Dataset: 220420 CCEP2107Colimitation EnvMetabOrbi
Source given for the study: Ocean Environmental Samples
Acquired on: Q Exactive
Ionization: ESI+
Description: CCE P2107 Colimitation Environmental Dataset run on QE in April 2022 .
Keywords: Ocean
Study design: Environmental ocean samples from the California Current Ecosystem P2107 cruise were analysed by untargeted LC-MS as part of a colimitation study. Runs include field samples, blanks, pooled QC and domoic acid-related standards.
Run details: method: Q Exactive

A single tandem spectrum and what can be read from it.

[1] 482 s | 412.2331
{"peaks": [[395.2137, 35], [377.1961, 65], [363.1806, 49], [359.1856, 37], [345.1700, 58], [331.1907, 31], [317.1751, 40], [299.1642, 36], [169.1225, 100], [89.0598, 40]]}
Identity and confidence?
Ion C21H34NO7+, likely [M+NH4]+ of C21H30O7; structure open. Confidence 0.95.
Peak formulas, by exact mass: 89.0598 C4H9O2+; 169.1225 C10H17O2+; 299.1642 C19H23O3+; 317.1751 C19H25O4+ (loss of C2H9NO3); 331.1907 C20H27O4+ (loss of CH7NO3); 345.1700 C20H25O5+ (loss of CH9NO2); 359.1856 C21H27O5+ (loss of 2 H2O + NH3); 363.1806 C20H27O6+ (loss of CH7NO); 377.1961 C21H29O6+ (loss of H2O + NH3)
